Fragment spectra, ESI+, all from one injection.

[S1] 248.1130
68.050 8% "C4H6N+" / 70.065 6% "C4H8N+"
72.081 5% "C4H10N+" / 84.044 12% "C4H6NO+"
86.060 5% "C4H8NO+" / 96.044 20% "C5H6NO+"
97.028 9% "C5H5O2+" / 98.060 16% "C5H8NO+"
102.055 4% / 104.070 5% "C4H10NO2+"
110.060 4% / 114.055 6% "C5H8NO2+"
116.070 4% "C5H10NO2+" / 126.055 100% "C6H8NO2+"
127.039 5% "C6H7O3+" / 128.070 5% "C6H10NO2+"
138.054 5% "C7H8NO2+" / 142.086 4%
144.066 50% "C6H10NO3+" / 152.070 5% "C8H10NO2+ (C2H8O4 lost)"
156.065 5% "C7H10NO3+ (C3H8O3 lost)" / 158.081 4%
170.081 9% "C8H12NO3+ (C2H6O3 lost)" / 171.084 7%
174.076 7% "C7H12NO4+ (C3H6O2 lost)" / 176.117 4%
184.096 6% "C9H14NO3+ (CH2O2 + H2O lost)" / 188.091 5%
198.077 7% "C9H12NO4+ (CH6O2 lost)" / 200.092 8% "C9H14NO4+ (CH4O2 lost)"
202.107 5% "C9H16NO4+ (CH2O2 lost)" / 212.091 4%
216.123 8% / 230.103 87% "C10H16NO5+ (H2O lost)"
230.140 7% / 248.112 91% "precursor"
Result: The ion is C10H18NO6+. Confidence 1.00. RT = 6.7 min

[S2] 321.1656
70.065 5% "C4H8N+" / 84.045 7% "C4H6NO+"
84.081 5% "C5H10N+" / 85.028 6% "C4H5O2+"
86.060 4% "C4H8NO+" / 102.055 6% "C4H8NO2+"
110.060 5% "C6H8NO+" / 126.055 5% "C6H8NO2+"
128.071 8% "C6H10NO2+" / 134.060 13% "C8H8NO+"
135.044 9% "C8H7O2+" / 138.055 4% "C7H8NO2+"
140.071 6% "C7H10NO2+" / 144.066 5% "C6H10NO3+"
151.087 5% "C8H11N2O+" / 152.071 9% "C8H10NO2+"
162.055 5% "C9H8NO2+" / 166.086 5% "C9H12NO2+"
168.066 9% "C8H10NO3+" / 170.081 5% "C8H12NO3+"
177.066 5% / 180.102 5% "C10H14NO2+"
184.097 5% "C9H14NO3+" / 193.097 9% "C10H13N2O2+"
194.081 31% "C10H12NO3+" / 195.065 7% "C10H11O4+"
212.092 8% "C10H14NO4+" / 235.108 14% "C12H15N2O3+ (CH10O4 lost)"
253.118 17% "C12H17N2O4+ (CH8O3 lost)" / 271.129 12% "C12H19N2O5+ (CH6O2 lost)"
285.145 11% "C13H21N2O5+ (2 H2O lost)" / 289.139 14% "C12H21N2O6+ (CH4O lost)"
303.134 7% / 303.155 34% "C13H23N2O6+ (H2O lost)"
304.139 12% "C13H22NO7+ (NH3 lost)" / 321.165 100% "precursor"
Result: Likely formula C13H24N2O7 ([M+H]+, ion C13H25N2O7+). Confidence 0.93. RT = 6.7 min

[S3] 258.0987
70.065 8% "C4H8N+" / 72.081 9%
84.044 3% / 84.081 4%
86.096 8% / 102.055 3%
104.107 3% / 128.071 4%
129.102 5% / 130.087 8%
136.076 3% / 142.086 4%
152.071 5% "C8H10NO2+" / 166.086 6%
170.071 11% "C10H8N3+ (C2H4N2O2 lost)" / 180.066 3%
180.102 2% / 184.060 5%
184.097 5% / 187.108 3%
194.082 2% / 196.097 2%
198.076 3% / 198.113 4%
208.061 2% / 208.097 5%
214.086 3% / 222.113 2%
226.108 7% / 240.086 6%
240.123 14% / 240.135 3%
240.160 10% / 241.072 100% "C12H9N4O2+ (NH3 lost)"
241.118 3% / 258.097 36% "precursor"
Result: Formula only (level 4): C12H11N5O2, [M+H]+. RT = 6.8 min

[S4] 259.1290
70.065 7% "C4H8N+" / 72.081 1%
74.060 1% / 84.044 2% "C4H6NO+"
84.081 1% / 86.096 1%
98.060 1% / 111.044 1%
113.035 1% / 116.071 9% "C5H10NO2+"
129.055 1% / 129.102 1%
130.050 1% / 130.086 23% "C6H12NO2+"
137.071 1% / 142.086 1%
144.066 1% "C6H10NO3+" / 163.087 1%
170.081 1% "C8H12NO3+ (C3H7NO2 lost)" / 181.097 1%
182.081 1% / 184.084 6% "C8H12N2O3+•"
185.092 2% "C8H13N2O3+ (C3H6O2 lost)" / 195.113 1%
199.108 1% "C9H15N2O3+ (C2H4O2 lost)" / 211.108 1%
212.079 2% / 213.087 4% "C9H13N2O4+ (C2H6O lost)"
213.123 1% / 223.108 3% "C11H15N2O3+ (2 H2O lost)"
227.103 1% "C10H15N2O4+ (CH4O lost)" / 241.118 5% "C11H17N2O4+ (H2O lost)"
242.102 8% "C11H16NO5+ (NH3 lost)" / 244.106 15% "C10H16N2O5+•"
259.129 100% "precursor"
Result: The ion is C11H19N2O5+. Class: Carboxylic acids and derivatives. Confidence 1.00. RT = 6.7 min

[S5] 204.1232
60.045 13% "C2H6NO+" / 70.065 8% "C4H8N+"
82.065 9% "C5H8N+" / 84.044 21% "C4H6NO+"
98.060 14% "C5H8NO+" / 101.060 11% "C5H9O2+"
102.055 9% "C4H8NO2+" / 109.065 9% "C7H9O+ (C2H9NO3 lost)"
112.076 16% "C6H10NO+ (C3H8O3 lost)" / 115.075 8% "C6H11O2+ (C3H7NO2 lost)"
116.107 12% "C6H14NO+ (C3H4O3 lost)" / 124.076 12% "C7H10NO+ (C2H8O3 lost)"
126.055 69% "C6H8NO2+ (C3H10O2 lost)" / 126.092 17% "C7H12NO+ (C2H6O3 lost)"
127.075 9% "C7H11O2+ (C2H7NO2 lost)" / 130.086 29% "C6H12NO2+ (C3H6O2 lost)"
136.076 15% "C8H10NO+ (CH8O3 lost)" / 137.060 17% "C8H9O2+ (CH9NO2 lost)"
138.055 65% "C7H8NO2+ (C2H10O2 lost)" / 140.070 13% "C7H10NO2+ (C2H8O2 lost)"
144.066 47% "C6H10NO3+ (C3H8O lost)" / 144.102 13% "C7H14NO2+ (C2H4O2 lost)"
154.086 47% "C8H12NO2+ (CH6O2 lost)" / 155.070 9% "C8H11O3+ (CH7NO lost)"
156.102 37% "C8H14NO2+ (CH4O2 lost)" / 158.081 9% "C7H12NO3+ (C2H6O lost)"
158.118 36% "C8H16NO2+ (CH2O2 lost)" / 168.066 24%
168.102 16% "C9H14NO2+ (2 H2O lost)" / 169.086 8% "C9H13O3+ (H2O + NH3 lost)"
172.061 12% / 172.097 23% "C8H14NO3+ (CH4O lost)"
172.133 11% / 186.076 20%
186.113 85% "C9H16NO3+ (H2O lost)" / 204.123 100% "precursor"
Result: The ion is C9H18NO4+. Confidence 1.00. RT = 6.7 min

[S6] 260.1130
65.026 1% / 70.065 2% "C4H8N+"
86.096 3% "C5H12N+" / 90.055 1% "C3H8NO2+"
94.065 1% "C6H8N+" / 100.076 1% "C5H10NO+"
122.060 2% "C7H8NO+" / 124.076 2% "C7H10NO+"
125.060 1% "C7H9O2+" / 130.086 4% "C6H12NO2+"
131.090 3% / 136.076 3% "C8H10NO+"
147.077 1% / 150.055 2% "C8H8NO2+"
152.071 12% "C8H10NO2+" / 154.086 6% "C8H12NO2+"
160.097 6% "C7H14NO3+" / 164.071 2% "C9H10NO2+ (C2H8O4 lost)"
168.066 1% "C8H10NO3+ (C3H8O3 lost)" / 180.066 2% "C9H10NO3+ (C2H8O3 lost)"
182.081 8% "C9H12NO3+ (C2H6O3 lost)" / 184.097 2% "C9H14NO3+ (C2H4O3 lost)"
186.076 4% "C8H12NO4+ (C3H6O2 lost)" / 196.097 1% "C10H14NO3+ (CH2O2 + H2O lost)"
200.092 5% "C9H14NO4+ (C2H4O2 lost)" / 210.076 3% "C10H12NO4+ (CH6O2 lost)"
212.092 4% "C10H14NO4+ (CH4O2 lost)" / 214.072 1% "C9H12NO5+ (C2H6O lost)"
214.107 22% "C10H16NO4+ (CH2O2 lost)" / 215.139 1%
224.092 8% "C11H14NO4+ (2 H2O lost)" / 242.103 4% "C11H16NO5+ (H2O lost)"
242.137 1% / 243.106 1%
245.090 1% / 260.113 100% "precursor"
Result: Likely formula C11H17NO6 ([M+H]+, ion C11H18NO6+). Class: Carboxylic acids and derivatives. Confidence 0.96. RT = 6.8 min

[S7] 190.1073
56.050 4% "C3H6N+" / 70.065 3%
83.049 2% / 84.044 2%
84.081 2% / 88.076 3%
98.060 58% "C5H8NO+ (C3H8O3 lost)" / 101.060 3%
102.055 4% "C4H8NO2+ (C4H8O2 lost)" / 102.091 2%
112.076 6% "C6H10NO+ (C2H6O3 lost)" / 113.060 3%
114.091 3% / 116.071 10% "C5H10NO2+ (C3H6O2 lost)"
126.055 2% / 129.055 3%
130.050 2% / 130.086 100% "C6H12NO2+ (C2H4O2 lost)"
132.102 4% / 140.071 4%
141.055 2% / 144.102 7% "C7H14NO2+ (CH2O2 lost)"
158.081 52% "C7H12NO3+ (CH4O lost)" / 158.118 7%
162.091 2% / 172.097 10% "C8H14NO3+ (H2O lost)"
172.134 3% / 173.081 8% "C8H13O4+ (NH3 lost)"
190.107 41% "precursor"
Result: The ion is C8H16NO4+. Class: Carboxylic acids and derivatives. Confidence 0.99. RT = 6.8 min

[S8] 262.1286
60.045 2% "C2H6NO+" / 70.065 2% "C4H8N+"
72.081 3% "C4H10N+" / 74.060 5% "C3H8NO+"
84.045 3% "C4H6NO+" / 84.081 3% "C5H10N+"
86.096 2% "C5H12N+" / 102.055 2% "C4H8NO2+"
104.071 4% "C4H10NO2+" / 111.044 2% "C6H7O2+"
116.071 2% "C5H10NO2+" / 120.081 4% "C8H10N+"
124.076 4% "C7H10NO+" / 126.055 3% "C6H8NO2+"
128.071 3% "C6H10NO2+" / 134.060 4% "C8H8NO+"
136.076 3% "C8H10NO+" / 140.071 3% "C7H10NO2+"
141.055 2% "C7H9O3+" / 142.087 4% "C7H12NO2+"
152.071 6% "C8H10NO2+" / 166.086 4% "C9H12NO2+ (C2H8O4 lost)"
167.071 3% "C9H11O3+ (C2H9NO3 lost)" / 170.081 3% "C8H12NO3+ (C3H8O3 lost)"
173.046 2% / 184.097 8% "C9H14NO3+ (C2H6O3 lost)"
188.092 3% "C8H14NO4+ (C3H6O2 lost)" / 194.081 5% "C10H12NO3+ (CH8O3 lost)"
202.107 2% "C9H16NO4+ (C2H4O2 lost)" / 212.092 6% "C10H14NO4+ (CH6O2 lost)"
226.108 8% "C11H16NO4+ (2 H2O lost)" / 230.102 7% "C10H16NO5+ (CH4O lost)"
230.138 4% / 244.119 28% "C11H18NO5+ (H2O lost)"
244.155 2% / 262.129 100% "precursor"
Result: The ion is C11H20NO6+. Confidence 0.99. RT = 6.7 min

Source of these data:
Listed for the study as a whole: Synechococcus, environmental samples
MS platform: Q Exactive HF
Study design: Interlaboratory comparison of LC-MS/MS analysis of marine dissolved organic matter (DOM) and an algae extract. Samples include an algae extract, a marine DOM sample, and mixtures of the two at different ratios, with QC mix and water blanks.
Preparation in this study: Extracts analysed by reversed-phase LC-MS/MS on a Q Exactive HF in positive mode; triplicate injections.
Method: positive mode LC-MS/MS, Q Exactive HF
Project: DOM Interlab-LCMS 2021 - Lab24
